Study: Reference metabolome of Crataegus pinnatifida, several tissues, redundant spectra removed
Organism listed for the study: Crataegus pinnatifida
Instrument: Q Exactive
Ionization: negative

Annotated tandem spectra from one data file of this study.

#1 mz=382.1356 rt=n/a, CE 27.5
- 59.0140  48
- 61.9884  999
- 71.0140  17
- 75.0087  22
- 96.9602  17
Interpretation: Tentative composition C14H24NO11-. (p = 0.62).
Peaks:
- 59.0140 = C2H3O2-

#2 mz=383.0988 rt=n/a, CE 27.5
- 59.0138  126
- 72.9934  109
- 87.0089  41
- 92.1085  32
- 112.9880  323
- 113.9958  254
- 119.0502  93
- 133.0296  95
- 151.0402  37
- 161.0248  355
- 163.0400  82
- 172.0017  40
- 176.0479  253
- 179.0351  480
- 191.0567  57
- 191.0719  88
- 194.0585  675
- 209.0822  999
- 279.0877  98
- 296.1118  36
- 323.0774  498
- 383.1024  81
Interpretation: Ion formula C17H19O10-; adduct and structure open. (p = 1.00).
Peaks:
- 383.1024 = C17H19O10- (precursor)
- 323.0774 = C15H15O8- loss of C2H4O2
- 279.0877 = C14H15O6-
- 209.0822 = C11H13O4-
- 194.0585 = C10H10O4-•
- 191.0719 = C11H11O3-
- 191.0567 = C7H11O6-
- 179.0351 = C9H7O4-
- 176.0479 = C10H8O3-•
- 163.0400 = C9H7O3-
- 161.0248 = C9H5O3-
- 133.0296 = C8H5O2-
- 119.0502 = C8H7O-
- 113.9958 = C4H2O4-•
- 112.9880 = C4HO4-
- 87.0089 = C3H3O3-
- 72.9934 = C2HO3-
- 59.0138 = C2H3O2-

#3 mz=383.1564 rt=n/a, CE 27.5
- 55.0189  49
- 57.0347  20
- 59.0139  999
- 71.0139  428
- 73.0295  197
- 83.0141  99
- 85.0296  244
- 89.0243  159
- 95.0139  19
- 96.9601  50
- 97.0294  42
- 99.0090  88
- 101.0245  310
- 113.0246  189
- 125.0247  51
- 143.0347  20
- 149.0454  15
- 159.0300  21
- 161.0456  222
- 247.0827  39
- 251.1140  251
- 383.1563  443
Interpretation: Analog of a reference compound (CCCOC1OC(CO)C(O)C(O)C1OC1OCC(O)C(O)C1O); mass difference +30.0106, +CH2O. Likely C15H28O11, observed as [M-H]-. The formula is firmer than the structure.
Peaks:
- 383.1563 = C15H27O11- (precursor)
- 251.1140 = C10H19O7-
- 161.0456 = C6H9O5-
- 159.0300 = C6H7O5-
- 149.0454 = C5H9O5-
- 143.0347 = C6H7O4-
- 125.0247 = C6H5O3-
- 113.0246 = C5H5O3-
- 101.0245 = C4H5O3-
- 99.0090 = C4H3O3-
- 97.0294 = C5H5O2-
- 95.0139 = C5H3O2-
- 89.0243 = C3H5O3-
- 85.0296 = C4H5O2-
- 83.0141 = C4H3O2-
- 73.0295 = C3H5O2-
- 71.0139 = C3H3O2-
- 59.0139 = C2H3O2-
- 57.0347 = C3H5O-
- 55.0189 = C3H3O-

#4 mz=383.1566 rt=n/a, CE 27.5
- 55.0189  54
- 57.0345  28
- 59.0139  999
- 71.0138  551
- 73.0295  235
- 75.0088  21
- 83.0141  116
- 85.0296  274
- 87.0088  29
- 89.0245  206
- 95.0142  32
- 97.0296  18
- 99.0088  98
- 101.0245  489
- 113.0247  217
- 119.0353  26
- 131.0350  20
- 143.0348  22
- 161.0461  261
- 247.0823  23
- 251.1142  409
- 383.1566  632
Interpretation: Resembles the [M-H]- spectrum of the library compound (CCCOC1OC(CO)C(O)C(O)C1OC1OCC(O)C(O)C1O, m/z 353.1453); the precursor differs by +CH2O. Likely C15H28O11, observed as [M-H]-. The link is tentative.
Peaks:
- 383.1566 = C15H27O11- (precursor)
- 251.1142 = C10H19O7-
- 161.0461 = C6H9O5-
- 143.0348 = C6H7O4-
- 131.0350 = C5H7O4-
- 119.0353 = C4H7O4-
- 113.0247 = C5H5O3-
- 101.0245 = C4H5O3-
- 99.0088 = C4H3O3-
- 97.0296 = C5H5O2-
- 95.0142 = C5H3O2-
- 89.0245 = C3H5O3-
- 87.0088 = C3H3O3-
- 85.0296 = C4H5O2-
- 83.0141 = C4H3O2-
- 75.0088 = C2H3O3-
- 73.0295 = C3H5O2-
- 71.0138 = C3H3O2-
- 59.0139 = C2H3O2-
- 57.0345 = C3H5O-
- 55.0189 = C3H3O-

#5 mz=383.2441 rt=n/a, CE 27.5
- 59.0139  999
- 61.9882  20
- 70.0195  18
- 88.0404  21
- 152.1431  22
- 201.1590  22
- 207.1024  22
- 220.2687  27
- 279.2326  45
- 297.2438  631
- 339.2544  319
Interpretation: Likely formula C21H36O6 ([M-H]-, ion C21H35O6-). (p = 0.97).
Peaks:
- 339.2544 = C20H35O4- loss of CO2
- 297.2438 = C18H33O3- loss of C3H2O3
- 279.2326 = C18H31O2-
- 59.0139 = C2H3O2-

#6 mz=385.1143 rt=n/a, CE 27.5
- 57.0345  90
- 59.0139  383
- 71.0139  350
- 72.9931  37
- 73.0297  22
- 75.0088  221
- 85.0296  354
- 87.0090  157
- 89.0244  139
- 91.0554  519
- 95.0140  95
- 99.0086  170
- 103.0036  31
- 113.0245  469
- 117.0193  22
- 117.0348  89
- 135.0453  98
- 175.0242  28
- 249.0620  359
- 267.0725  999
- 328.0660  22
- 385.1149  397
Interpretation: Ion formula C17H21O10-; adduct and structure open. (p = 1.00).
Peaks:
- 385.1149 = C17H21O10- (precursor)
- 267.0725 = C9H15O9-
- 249.0620 = C9H13O8-
- 135.0453 = C8H7O2-
- 117.0348 = C8H5O-
- 113.0245 = C5H5O3-
- 99.0086 = C4H3O3-
- 95.0140 = C5H3O2-
- 91.0554 = C7H7-
- 89.0244 = C3H5O3-
- 87.0090 = C3H3O3-
- 85.0296 = C4H5O2-
- 75.0088 = C2H3O3-
- 71.0139 = C3H3O2-
- 59.0139 = C2H3O2-
- 57.0345 = C3H5O-

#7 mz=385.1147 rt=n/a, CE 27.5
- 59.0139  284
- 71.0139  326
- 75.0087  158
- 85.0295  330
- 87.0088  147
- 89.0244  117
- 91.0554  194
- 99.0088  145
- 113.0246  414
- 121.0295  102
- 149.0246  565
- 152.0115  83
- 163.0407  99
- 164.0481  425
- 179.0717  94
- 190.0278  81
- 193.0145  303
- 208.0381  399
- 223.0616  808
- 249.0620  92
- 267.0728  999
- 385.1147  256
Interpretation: Ion formula C17H21O10-; adduct and structure open. (p = 0.99).
Peaks:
- 385.1147 = C17H21O10- (precursor)
- 267.0728 = C9H15O9-
- 249.0620 = C9H13O8-
- 223.0616 = C11H11O5-
- 208.0381 = C10H8O5-•
- 193.0145 = C9H5O5-
- 179.0717 = C10H11O3-
- 164.0481 = C9H8O3-•
- 163.0407 = C9H7O3-
- 149.0246 = C8H5O3-
- 121.0295 = C7H5O2-
- 113.0246 = C5H5O3-
- 99.0088 = C4H3O3-
- 91.0554 = C7H7-
- 89.0244 = C3H5O3-
- 87.0088 = C3H3O3-
- 85.0295 = C4H5O2-
- 75.0087 = C2H3O3-
- 71.0139 = C3H3O2-
- 59.0139 = C2H3O2-

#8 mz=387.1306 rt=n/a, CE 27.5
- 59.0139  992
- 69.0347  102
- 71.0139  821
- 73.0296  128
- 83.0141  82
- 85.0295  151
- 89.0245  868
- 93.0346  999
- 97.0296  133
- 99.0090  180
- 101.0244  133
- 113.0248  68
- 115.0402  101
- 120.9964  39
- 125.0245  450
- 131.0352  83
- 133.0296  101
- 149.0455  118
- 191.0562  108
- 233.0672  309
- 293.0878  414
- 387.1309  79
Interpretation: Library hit: Phenyl 6-O-[(2R,3R,4R)-3,4-dihydroxy-4-(hydroxymethyl)tetrahydro-2-furanyl]-beta-D-glucopyranoside; C17H24O10; [M-H]-; OCC1(O)COC(OCC2OC(Oc3ccccc3)C(O)C(O)C2O)C1O. A positional isomer or stereoisomer could give the same spectrum. Belongs to Organooxygen compounds.
Peaks:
- 387.1309 = C17H23O10- (precursor)
- 293.0878 = C11H17O9- loss of C6H6O
- 233.0672 = C9H13O7-
- 191.0562 = C7H11O6-
- 149.0455 = C5H9O5-
- 131.0352 = C5H7O4-
- 125.0245 = C6H5O3-
- 115.0402 = C5H7O3-
- 113.0248 = C5H5O3-
- 101.0244 = C4H5O3-
- 99.0090 = C4H3O3-
- 97.0296 = C5H5O2-
- 93.0346 = C6H5O-
- 89.0245 = C3H5O3-
- 85.0295 = C4H5O2-
- 83.0141 = C4H3O2-
- 73.0296 = C3H5O2-
- 71.0139 = C3H3O2-
- 69.0347 = C4H5O-
- 59.0139 = C2H3O2-

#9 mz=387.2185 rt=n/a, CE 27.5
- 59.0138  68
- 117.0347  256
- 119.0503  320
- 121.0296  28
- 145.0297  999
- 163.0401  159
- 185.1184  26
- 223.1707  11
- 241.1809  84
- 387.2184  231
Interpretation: Ion formula C23H31O5-; adduct and structure open. (p = 0.99).
Peaks:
- 387.2184 = C23H31O5- (precursor)
- 241.1809 = C14H25O3-
- 163.0401 = C9H7O3-
- 145.0297 = C9H5O2-
- 119.0503 = C8H7O-
- 117.0347 = C8H5O-
- 59.0138 = C2H3O2-

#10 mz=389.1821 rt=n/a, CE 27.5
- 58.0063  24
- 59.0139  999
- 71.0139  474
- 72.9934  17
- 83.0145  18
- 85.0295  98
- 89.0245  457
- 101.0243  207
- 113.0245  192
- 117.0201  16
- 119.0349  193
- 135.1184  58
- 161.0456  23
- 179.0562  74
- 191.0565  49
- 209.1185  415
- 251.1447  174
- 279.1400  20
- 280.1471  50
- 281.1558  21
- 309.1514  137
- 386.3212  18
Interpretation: Likely formula C18H30O9 ([M-H]-, ion C18H29O9-). Class: Fatty Acyls. (p = 0.97).
Peaks:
- 209.1185 = C12H17O3-
- 191.0565 = C7H11O6-
- 179.0562 = C6H11O6-
- 135.1184 = C10H15-
- 119.0349 = C4H7O4-
- 113.0245 = C5H5O3-
- 101.0243 = C4H5O3-
- 89.0245 = C3H5O3-
- 85.0295 = C4H5O2-
- 71.0139 = C3H3O2-
- 59.0139 = C2H3O2-

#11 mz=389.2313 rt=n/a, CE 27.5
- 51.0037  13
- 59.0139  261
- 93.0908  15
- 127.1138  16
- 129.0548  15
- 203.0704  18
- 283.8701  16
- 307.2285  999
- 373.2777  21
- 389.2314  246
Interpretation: Unknown.

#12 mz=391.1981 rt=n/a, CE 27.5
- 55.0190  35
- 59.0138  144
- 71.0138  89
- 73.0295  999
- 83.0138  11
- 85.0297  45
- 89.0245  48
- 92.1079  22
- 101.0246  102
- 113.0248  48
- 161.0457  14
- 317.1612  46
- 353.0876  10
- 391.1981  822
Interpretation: Likely formula C18H32O9 ([M-H]-, ion C18H31O9-). (p = 0.98).
Peaks:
- 391.1981 = C18H31O9- (precursor)
- 317.1612 = C15H25O7- loss of C3H6O2
- 113.0248 = C5H5O3-
- 101.0246 = C4H5O3-
- 89.0245 = C3H5O3-
- 85.0297 = C4H5O2-
- 73.0295 = C3H5O2-
- 71.0138 = C3H3O2-
- 59.0138 = C2H3O2-

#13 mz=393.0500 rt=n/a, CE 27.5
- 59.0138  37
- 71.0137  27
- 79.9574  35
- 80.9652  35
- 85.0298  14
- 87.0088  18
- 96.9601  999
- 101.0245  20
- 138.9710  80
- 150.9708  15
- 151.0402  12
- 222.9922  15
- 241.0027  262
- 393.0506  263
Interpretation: Likely formula C14H18O11S ([M-H]-, ion C14H17O11S-). Class: Organooxygen compounds. (p = 0.99).
Peaks:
- 393.0506 = C14H17O11S- (precursor)
- 241.0027 = C6H9O8S-
- 138.9710 = C2H3O5S-
- 96.9601 = HO4S-

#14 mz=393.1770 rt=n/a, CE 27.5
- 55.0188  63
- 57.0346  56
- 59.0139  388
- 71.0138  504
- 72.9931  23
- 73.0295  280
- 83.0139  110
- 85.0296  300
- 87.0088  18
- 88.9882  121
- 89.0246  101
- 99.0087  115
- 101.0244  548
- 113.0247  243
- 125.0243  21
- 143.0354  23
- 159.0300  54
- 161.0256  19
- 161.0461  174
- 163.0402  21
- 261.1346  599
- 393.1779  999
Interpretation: Likely formula C17H30O10 ([M-H]-, ion C17H29O10-). Class: Fatty Acyls. (p = 0.99).
Peaks:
- 393.1779 = C17H29O10- (precursor)
- 261.1346 = C12H21O6-
- 161.0461 = C6H9O5-
- 159.0300 = C6H7O5-
- 113.0247 = C5H5O3-
- 101.0244 = C4H5O3-
- 99.0087 = C4H3O3-
- 89.0246 = C3H5O3-
- 88.9882 = C2HO4-
- 85.0296 = C4H5O2-
- 83.0139 = C4H3O2-
- 73.0295 = C3H5O2-
- 71.0138 = C3H3O2-
- 59.0139 = C2H3O2-
- 57.0346 = C3H5O-
- 55.0188 = C3H3O-

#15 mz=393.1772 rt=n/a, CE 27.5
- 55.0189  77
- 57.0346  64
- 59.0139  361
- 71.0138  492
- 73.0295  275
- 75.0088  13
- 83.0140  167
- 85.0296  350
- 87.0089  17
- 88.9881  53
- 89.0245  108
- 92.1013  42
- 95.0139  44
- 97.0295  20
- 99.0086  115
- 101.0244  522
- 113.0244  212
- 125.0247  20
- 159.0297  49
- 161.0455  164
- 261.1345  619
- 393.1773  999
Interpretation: Likely formula C17H30O10 ([M-H]-, ion C17H29O10-). Class: Fatty Acyls. (p = 0.99).
Peaks:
- 393.1773 = C17H29O10- (precursor)
- 261.1345 = C12H21O6-
- 161.0455 = C6H9O5-
- 159.0297 = C6H7O5-
- 113.0244 = C5H5O3-
- 101.0244 = C4H5O3-
- 99.0086 = C4H3O3-
- 95.0139 = C5H3O2-
- 89.0245 = C3H5O3-
- 88.9881 = C2HO4-
- 85.0296 = C4H5O2-
- 83.0140 = C4H3O2-
- 73.0295 = C3H5O2-
- 71.0138 = C3H3O2-
- 59.0139 = C2H3O2-
- 57.0346 = C3H5O-
- 55.0189 = C3H3O-

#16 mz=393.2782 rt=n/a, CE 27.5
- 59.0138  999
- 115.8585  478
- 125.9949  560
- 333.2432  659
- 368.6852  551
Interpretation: Unknown.

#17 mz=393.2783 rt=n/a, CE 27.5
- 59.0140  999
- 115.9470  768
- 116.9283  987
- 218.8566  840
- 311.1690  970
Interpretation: No annotation.

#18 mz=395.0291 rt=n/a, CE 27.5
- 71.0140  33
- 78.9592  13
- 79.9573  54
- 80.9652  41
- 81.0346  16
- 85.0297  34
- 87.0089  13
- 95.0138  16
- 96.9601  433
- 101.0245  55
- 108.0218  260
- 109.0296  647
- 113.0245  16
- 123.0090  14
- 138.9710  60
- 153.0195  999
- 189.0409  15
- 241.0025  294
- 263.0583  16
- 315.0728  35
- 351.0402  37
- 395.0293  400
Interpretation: Ion formula C13H15O12S-; adduct and structure open. (p = 1.00).
Peaks:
- 395.0293 = C13H15O12S- (precursor)
- 241.0025 = C6H9O8S-
- 153.0195 = C7H5O4-
- 138.9710 = C2H3O5S-
- 109.0296 = C6H5O2-
- 108.0218 = C6H4O2-•
- 101.0245 = C4H5O3-
- 96.9601 = HO4S-
- 80.9652 = HO3S-

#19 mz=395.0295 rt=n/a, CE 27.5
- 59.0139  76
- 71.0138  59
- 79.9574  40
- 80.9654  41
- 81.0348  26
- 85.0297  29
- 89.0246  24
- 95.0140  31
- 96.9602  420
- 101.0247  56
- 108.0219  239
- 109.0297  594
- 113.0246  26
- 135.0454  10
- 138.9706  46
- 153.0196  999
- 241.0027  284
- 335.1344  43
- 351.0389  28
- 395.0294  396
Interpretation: Ion formula C13H15O12S-; adduct and structure open. (p = 1.00).
Peaks:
- 395.0294 = C13H15O12S- (precursor)
- 241.0027 = C6H9O8S-
- 153.0196 = C7H5O4-
- 138.9706 = C2H3O5S-
- 109.0297 = C6H5O2-
- 108.0219 = C6H4O2-•
- 101.0247 = C4H5O3-
- 96.9602 = HO4S-
- 80.9654 = HO3S-
- 71.0138 = C3H3O2-
- 59.0139 = C2H3O2-

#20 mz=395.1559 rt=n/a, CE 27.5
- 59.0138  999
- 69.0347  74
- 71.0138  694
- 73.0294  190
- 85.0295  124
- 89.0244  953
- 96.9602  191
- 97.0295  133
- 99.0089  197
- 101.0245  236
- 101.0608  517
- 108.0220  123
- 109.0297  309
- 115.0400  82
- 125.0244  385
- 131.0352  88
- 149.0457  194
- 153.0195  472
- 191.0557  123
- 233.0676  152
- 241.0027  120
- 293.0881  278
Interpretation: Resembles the [M-H]- spectrum of a known compound (CC(C)=CCc1cc(OC2OC(COC3OCC(O)(CO)C3O)C(O)C(O)C2O)ccc1O, m/z 471.1872); the precursor differs by -C6H4. So [M-H]- of C16H28O11. The scaffold is a hypothesis.
Peaks:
- 293.0881 = C11H17O9-
- 233.0676 = C9H13O7-
- 191.0557 = C7H11O6-
- 149.0457 = C5H9O5-
- 131.0352 = C5H7O4-
- 125.0244 = C6H5O3-
- 115.0400 = C5H7O3-
- 101.0608 = C5H9O2-
- 101.0245 = C4H5O3-
- 99.0089 = C4H3O3-
- 97.0295 = C5H5O2-
- 89.0244 = C3H5O3-
- 85.0295 = C4H5O2-
- 73.0294 = C3H5O2-
- 71.0138 = C3H3O2-
- 69.0347 = C4H5O-
- 59.0138 = C2H3O2-
